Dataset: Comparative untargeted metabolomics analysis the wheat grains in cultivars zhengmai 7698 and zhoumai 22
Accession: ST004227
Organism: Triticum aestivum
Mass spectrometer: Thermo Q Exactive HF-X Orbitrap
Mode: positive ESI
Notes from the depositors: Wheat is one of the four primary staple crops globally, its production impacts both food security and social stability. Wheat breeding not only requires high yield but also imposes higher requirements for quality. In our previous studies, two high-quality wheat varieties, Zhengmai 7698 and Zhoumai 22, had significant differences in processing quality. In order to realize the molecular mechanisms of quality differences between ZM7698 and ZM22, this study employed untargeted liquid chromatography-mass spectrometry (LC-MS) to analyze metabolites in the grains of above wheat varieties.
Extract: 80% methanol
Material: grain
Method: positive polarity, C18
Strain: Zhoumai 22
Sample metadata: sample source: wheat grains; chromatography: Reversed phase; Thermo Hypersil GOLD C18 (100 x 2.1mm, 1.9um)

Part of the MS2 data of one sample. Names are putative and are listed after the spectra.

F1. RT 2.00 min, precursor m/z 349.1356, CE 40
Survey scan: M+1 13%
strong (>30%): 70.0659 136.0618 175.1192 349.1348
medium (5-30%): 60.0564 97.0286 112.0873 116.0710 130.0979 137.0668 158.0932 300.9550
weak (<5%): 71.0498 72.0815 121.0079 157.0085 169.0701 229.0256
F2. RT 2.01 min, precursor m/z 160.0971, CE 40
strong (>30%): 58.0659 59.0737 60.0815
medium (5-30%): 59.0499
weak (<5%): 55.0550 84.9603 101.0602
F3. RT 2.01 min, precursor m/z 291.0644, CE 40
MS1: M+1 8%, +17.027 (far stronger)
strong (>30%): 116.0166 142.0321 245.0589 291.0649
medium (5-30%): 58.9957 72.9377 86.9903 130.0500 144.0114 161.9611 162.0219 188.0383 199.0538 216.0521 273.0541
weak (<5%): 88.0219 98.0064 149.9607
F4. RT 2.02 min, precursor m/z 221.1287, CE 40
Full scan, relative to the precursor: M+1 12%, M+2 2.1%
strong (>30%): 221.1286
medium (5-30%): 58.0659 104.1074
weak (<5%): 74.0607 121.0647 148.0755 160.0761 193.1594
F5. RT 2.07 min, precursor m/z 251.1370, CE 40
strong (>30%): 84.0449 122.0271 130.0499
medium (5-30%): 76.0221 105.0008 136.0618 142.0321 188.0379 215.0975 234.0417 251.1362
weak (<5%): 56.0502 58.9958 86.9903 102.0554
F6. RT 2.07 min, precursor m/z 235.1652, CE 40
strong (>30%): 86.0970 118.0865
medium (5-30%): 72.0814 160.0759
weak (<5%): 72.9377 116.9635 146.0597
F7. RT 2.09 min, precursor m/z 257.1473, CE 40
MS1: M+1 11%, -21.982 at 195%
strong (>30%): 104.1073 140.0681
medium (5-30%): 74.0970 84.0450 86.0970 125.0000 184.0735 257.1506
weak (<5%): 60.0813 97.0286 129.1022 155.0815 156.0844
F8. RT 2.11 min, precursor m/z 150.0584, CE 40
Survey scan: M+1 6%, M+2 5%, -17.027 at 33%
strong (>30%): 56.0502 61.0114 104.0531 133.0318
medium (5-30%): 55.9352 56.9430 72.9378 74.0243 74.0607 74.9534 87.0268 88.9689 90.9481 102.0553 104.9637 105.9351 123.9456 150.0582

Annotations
F1 (349.1356): C12H21N4O8+; most likely C12H20N4O8 as [M+H]+. No structure assigned. Confidence 0.91.
Annotated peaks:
70.0659 = C4H8N+
71.0498 = C4H7O+
72.0815 = C4H10N+
97.0286 = C5H5O2+
112.0873 = C5H10N3+
116.0710 = C5H10NO2+
130.0979 = C5H12N3O+
158.0932 = C6H12N3O2+
175.1192 = C6H15N4O2+
349.1348 = precursor
F2 (160.0971): Composition C7H14NO3+; not identified further.
Chance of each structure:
0.06 C[N+](C)(C)C(C=O)CC(=O)O as [M]+ (in silico)
0.05 C[N+](C)(C)C(CC=O)C(=O)O as [M]+ (in silico)
0.04 C[N+](C)(C)CCC(=O)C(=O)O as [M]+ (in silico)
0.03 3-Dehydrocarnitine, C[N+](C)(C)CC(=O)CC(=O)[O-] as [M+H]+
0.82 not listed
Annotated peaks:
58.0659 = C3H8N+
59.0499 = C3H7O+
60.0815 = C3H10N+
F3 (291.0644): Ion formula probably C10H15N2O6S+. Confidence 0.81.
Chance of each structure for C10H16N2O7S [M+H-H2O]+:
0.18 O=C(O)CCC(NC(CS)C(=O)NCC(=O)O)C(=O)O (in silico)
0.82 not listed
Annotated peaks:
58.9957 = C2H3S+
86.9903 = C3H3OS+
88.0219 = C3H6NS+
98.0064 = C4H4NS+
116.0166 = C4H6NOS+
130.0500 = C5H8NO3+
142.0321 = C6H8NOS+
144.0114 = C5H6NO2S+
162.0219 = C5H8NO3S+
188.0383 = C7H10NO3S+
199.0538 = C8H11N2O2S+ (C2H4O4 lost)
245.0589 = C9H13N2O4S+ (CH2O2 lost)
273.0541 = C10H13N2O5S+ (H2O lost)
291.0649 = precursor
F4 (221.1287): C12H17N2O2+; most likely C12H16N2O2 as [M+H]+. No structure assigned. Confidence 0.80.
Chance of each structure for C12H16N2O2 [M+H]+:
0.46 O=c1cccc2n1CC1CC2CN(CO)C1
0.03 C[N+]1([O-])CC2CC(C1)c1cccc(=O)n1C2
0.51 not listed
Annotated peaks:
58.0659 = C3H8N+
74.0607 = C3H8NO+
148.0755 = C9H10NO+ (C3H7NO lost)
160.0761 = C10H10NO+ (C2H7NO lost)
221.1286 = precursor
F5 (251.1370): Composition C11H20N2NaO3+; not identified further. This ion alone may not settle the call. Confidence 0.97.
Annotated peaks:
56.0502 = C3H6N+
84.0449 = C4H6NO+
102.0554 = C4H8NO2+
130.0499 = C5H8NO3+
251.1362 = precursor
F6 (235.1652): Composition C10H23N2O4+; not identified further. Confidence 0.99.
Annotated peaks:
72.0814 = C4H10N+
86.0970 = C5H12N+
118.0865 = C5H12NO2+
F7 (257.1473): Composition C10H22N2NaO4+; not identified further.
Annotated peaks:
60.0813 = C3H10N+
74.0970 = C4H12N+
84.0450 = C4H6NO+
86.0970 = C5H12N+
104.1073 = C5H14NO+
140.0681 = C5H11NNaO2+
257.1506 = precursor
F8 (150.0584): Formula C5H11NO2S, ion [M+H]+. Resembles Methionine (CSCCC(N)C(=O)O) but not peak for peak; possibly an isomer.
Annotated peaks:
56.0502 = C3H6N+ (C2H6O2S lost)
61.0114 = C2H5S+ (C3H7NO2 lost)
74.0243 = C2H4NO2+ (C3H8S lost)
74.0607 = C3H8NO+ (C2H4OS lost)
87.0268 = C4H7S+ (CH5NO2 lost)
102.0553 = C4H8NO2+ (CH4S lost)
104.0531 = C4H10NS+ (CH2O2 lost)
133.0318 = C5H9O2S+ (NH3 lost)
150.0582 = precursor
